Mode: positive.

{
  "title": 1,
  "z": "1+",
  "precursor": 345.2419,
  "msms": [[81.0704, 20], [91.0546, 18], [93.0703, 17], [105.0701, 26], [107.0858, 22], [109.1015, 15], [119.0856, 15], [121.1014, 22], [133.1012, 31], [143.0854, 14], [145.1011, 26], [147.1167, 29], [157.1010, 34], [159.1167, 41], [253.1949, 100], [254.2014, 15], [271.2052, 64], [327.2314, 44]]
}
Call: Fragment formulas: 327.2314 C22H31O2+, 271.2052 C19H27O+, 253.1949 C19H25+, 159.1167 C12H15+, 157.1010 C12H13+, 133.1012 C10H13+. Ion formula C22H33O3+; adduct and structure open. CE 27.5.
Chance of each structure: Dinorhyocholic acid, CC(C(=O)O)C1CCC2C3C(O)C(O)C4CC(O)CCC4(C)C3CCC12C as [M+H-2H2O]+, p=17%; CC1C(=O)OC2CC3C4CCC5CC6OC6CC5(C)C4CCC3(C)C21 as [M+H]+, p=9%; CC1C(=O)OC2CC3C4CCC5CC(O)C(O)CC5(C)C4CCC3(C)C21 as [M+H-H2O]+, p=7%; CC(C(=O)O)C1CCC2C3CC(=O)C45CC4CCC5(C)C3CCC12C as [M+H]+, p=4%; CC1C(=O)OC2CC3C4CCC5CC(=O)CCC5(C)C4CCC3(C)C21 as [M+H]+, p=4%; not listed, p=59%

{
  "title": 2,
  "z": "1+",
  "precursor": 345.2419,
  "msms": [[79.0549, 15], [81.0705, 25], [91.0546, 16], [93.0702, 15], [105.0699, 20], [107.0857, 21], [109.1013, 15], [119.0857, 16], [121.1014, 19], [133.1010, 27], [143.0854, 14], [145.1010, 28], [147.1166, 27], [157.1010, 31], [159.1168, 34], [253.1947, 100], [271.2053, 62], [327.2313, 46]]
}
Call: Peaks explained: 327.2313 C22H31O2+, 271.2053 C19H27O+, 253.1947 C19H25+. Ion formula C22H33O3+; adduct and structure open. CE 27.5.
Chance of each structure: Dinorhyocholic acid, CC(C(=O)O)C1CCC2C3C(O)C(O)C4CC(O)CCC4(C)C3CCC12C as [M+H-2H2O]+, p=17%; CC1C(=O)OC2CC3C4CCC5CC6OC6CC5(C)C4CCC3(C)C21 as [M+H]+, p=9%; CC1C(=O)OC2CC3C4CCC5CC(O)C(O)CC5(C)C4CCC3(C)C21 as [M+H-H2O]+, p=7%; CC(C(=O)O)C1CCC2C3CC(=O)C45CC4CCC5(C)C3CCC12C as [M+H]+, p=4%; CC1C(=O)OC2CC3C4CCC5CC(=O)CCC5(C)C4CCC3(C)C21 as [M+H]+, p=4%; not listed, p=59%

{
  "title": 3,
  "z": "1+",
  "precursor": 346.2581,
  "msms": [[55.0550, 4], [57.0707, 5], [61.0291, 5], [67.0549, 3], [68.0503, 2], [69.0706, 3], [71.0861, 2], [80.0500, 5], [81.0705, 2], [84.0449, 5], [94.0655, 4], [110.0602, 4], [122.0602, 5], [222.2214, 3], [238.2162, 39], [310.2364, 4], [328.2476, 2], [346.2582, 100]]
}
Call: Assigned ions: 238.2162 C15H28NO+, 84.0449 C4H6NO+, 61.0291 C2H5O2+. Ion C18H36NO5+, likely [M+H]+ of C18H35NO5; structure open. CE 27.5.

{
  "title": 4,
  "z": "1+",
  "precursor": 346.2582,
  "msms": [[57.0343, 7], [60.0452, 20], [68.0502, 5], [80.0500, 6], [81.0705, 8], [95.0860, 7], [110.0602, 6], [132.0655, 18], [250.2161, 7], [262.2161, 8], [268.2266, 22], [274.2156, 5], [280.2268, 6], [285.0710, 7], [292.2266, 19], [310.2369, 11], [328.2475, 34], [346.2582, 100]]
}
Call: Peaks explained: 328.2475 C18H34NO4+, 292.2266 C18H30NO2+, 268.2266 C16H30NO2+, 60.0452 C2H6NO+. Ion C18H36NO5+, likely [M+H]+ of C18H35NO5; structure open. CE 27.5.
Chance of each structure for C18H35NO5 [M+H]+: Broussonetine C, O=C(CCCO)CCCCCCCCCC1NC(CO)C(O)C1O, p=13%; OCCCCC(O)CCCCC=CCCC1NC(CO)C(O)C1O (in silico), p=4%; CCC(=O)CCCCCCCCCC(O)C1NC(CO)C(O)C1O (in silico), p=3%; not listed, p=80%

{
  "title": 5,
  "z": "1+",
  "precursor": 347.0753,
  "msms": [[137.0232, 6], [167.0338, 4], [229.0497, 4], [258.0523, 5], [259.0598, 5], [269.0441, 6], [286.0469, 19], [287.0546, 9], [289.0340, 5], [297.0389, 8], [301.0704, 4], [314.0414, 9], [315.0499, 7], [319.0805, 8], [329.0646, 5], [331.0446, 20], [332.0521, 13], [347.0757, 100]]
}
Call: Fragment formulas: 331.0446 C16H11O8+, 319.0805 C16H15O7+, 297.0389 C16H9O6+, 287.0546 C15H11O6+. Ion C17H15O8+, likely [M+H]+ of C17H14O8; structure open. CE 27.5.

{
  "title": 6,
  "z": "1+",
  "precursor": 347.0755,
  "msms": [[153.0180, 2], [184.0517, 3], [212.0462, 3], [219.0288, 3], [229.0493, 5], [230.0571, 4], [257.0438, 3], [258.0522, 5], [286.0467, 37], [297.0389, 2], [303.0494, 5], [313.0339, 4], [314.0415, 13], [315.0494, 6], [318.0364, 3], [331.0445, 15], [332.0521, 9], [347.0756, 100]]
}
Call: Peaks explained: 331.0445 C16H11O8+, 315.0494 C16H11O7+, 313.0339 C16H9O7+, 303.0494 C15H11O7+, 229.0493 C13H9O4+, 219.0288 C11H7O5+. Ion C17H15O8+, likely [M+H]+ of C17H14O8; structure open. CE 27.5.

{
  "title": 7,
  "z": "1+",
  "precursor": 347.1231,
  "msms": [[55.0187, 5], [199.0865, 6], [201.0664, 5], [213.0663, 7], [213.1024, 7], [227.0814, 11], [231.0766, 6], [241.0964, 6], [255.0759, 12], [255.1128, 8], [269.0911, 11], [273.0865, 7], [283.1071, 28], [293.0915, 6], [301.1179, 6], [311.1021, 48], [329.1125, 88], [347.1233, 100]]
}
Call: Fragments: 329.1125 C17H17N2O5+, 311.1021 C17H15N2O4+. Ion C17H19N2O6+, likely [M+H]+ of C17H18N2O6; structure open. CE 27.5.
Chance of each structure for C17H18N2O6 [M+H]+: O=Cc1cc(CCC(=O)O)c(Cc2[nH]c(C=O)cc2CCC(=O)O)[nH]1, p=20%; not listed, p=80%

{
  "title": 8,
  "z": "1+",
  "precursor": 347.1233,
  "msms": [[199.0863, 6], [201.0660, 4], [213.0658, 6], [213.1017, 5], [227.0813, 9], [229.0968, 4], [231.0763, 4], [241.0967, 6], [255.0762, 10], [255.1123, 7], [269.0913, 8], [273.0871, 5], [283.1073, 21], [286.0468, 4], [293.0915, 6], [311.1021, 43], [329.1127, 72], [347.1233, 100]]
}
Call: Fragment formulas: 329.1127 C17H17N2O5+, 311.1021 C17H15N2O4+. Ion C17H19N2O6+, likely [M+H]+ of C17H18N2O6; structure open. CE 27.5.
Chance of each structure for C17H18N2O6 [M+H]+: O=Cc1cc(CCC(=O)O)c(Cc2[nH]c(C=O)cc2CCC(=O)O)[nH]1, p=20%; not listed, p=80%

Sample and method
Species named by the depositors: Dioscorea bulbifera
Instrument: Q Exactive
Study: Reference metabolome of Dioscorea bulbifera, several tissues, redundant spectra removed
